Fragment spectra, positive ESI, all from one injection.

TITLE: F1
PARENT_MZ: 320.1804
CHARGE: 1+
110.071 Th / 104 C5H8N3+
116.069 Th / 70
128.107 Th / 148 C7H14NO+ (C6H12N2O5 lost)
129.103 Th / 74 C6H13N2O+ (C7H13NO5 lost)
143.081 Th / 129 C6H11N2O2+ (C7H15NO4 lost)
143.117 Th / 222 C7H15N2O+ (C6H11NO5 lost)
158.092 Th / 128 C6H12N3O2+ (C7H14O4 lost)
159.076 Th / 75 C6H11N2O3+ (C7H15NO3 lost)
171.077 Th / 137 C7H11N2O3+ (C6H15NO3 lost)
173.127 Th / 999 C8H17N2O2+ (C5H9NO4 lost)
174.131 Th / 133
175.117 Th / 208
185.164 Th / 128 C10H21N2O+ (C3H5NO5 lost)
187.070 Th / 72 C7H11N2O4+ (C6H15NO2 lost)
201.121 Th / 67
227.102 Th / 73 C10H15N2O4+ (C3H11NO2 lost)
231.128 Th / 59
269.124 Th / 58
END
Likely formula C13H25N3O6 ([M+H]+, ion C13H26N3O6+). Estimated probability 0.92. RT = 132 s

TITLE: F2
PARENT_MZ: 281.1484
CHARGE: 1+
110.071 Th / 62
115.086 Th / 54 C5H11N2O+ (C9H10O3 lost)
116.071 Th / 56
119.048 Th / 145 C8H7O+ (C6H14N2O3 lost)
120.079 Th / 219
127.090 Th / 48
129.100 Th / 77
136.075 Th / 999 C8H10NO+ (C6H11NO3 lost)
137.074 Th / 51
141.102 Th / 74 C7H13N2O+ (C7H8O3 lost)
152.032 Th / 62
165.054 Th / 148 C9H9O3+ (C5H12N2O lost)
169.133 Th / 100 C9H17N2O+ (C5H4O3 lost)
175.120 Th / 60
182.079 Th / 60
195.110 Th / 117
215.142 Th / 90
239.149 Th / 68
END
Likely formula C14H20N2O4 ([M+H]+, ion C14H21N2O4+). Estimated probability 0.92. RT = 155 s.
Ranked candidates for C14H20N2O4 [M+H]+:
  0.19 2-(5-aminopentanoylamino)-3-(4-hydroxyphenyl)propanoic acid, NCCCCC(=O)NC(Cc1ccc(O)cc1)C(=O)O
  0.09 Val-Tyr, CC(C)C(N)C(=O)NC(Cc1ccc(O)cc1)C(=O)O
  0.03 CCCNCC(=O)NC(Cc1ccc(O)cc1)C(=O)O
  0.69 other

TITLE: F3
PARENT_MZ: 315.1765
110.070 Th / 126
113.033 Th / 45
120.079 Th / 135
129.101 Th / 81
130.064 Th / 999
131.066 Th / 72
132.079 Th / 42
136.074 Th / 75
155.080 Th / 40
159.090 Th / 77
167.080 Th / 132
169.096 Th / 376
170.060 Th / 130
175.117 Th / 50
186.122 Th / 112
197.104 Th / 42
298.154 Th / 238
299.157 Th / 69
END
Not annotated. RT = 203 s

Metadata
MS platform: maXis
Medium: BHI liquid medium
Method: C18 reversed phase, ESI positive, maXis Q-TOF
Run type: medium control
Dataset: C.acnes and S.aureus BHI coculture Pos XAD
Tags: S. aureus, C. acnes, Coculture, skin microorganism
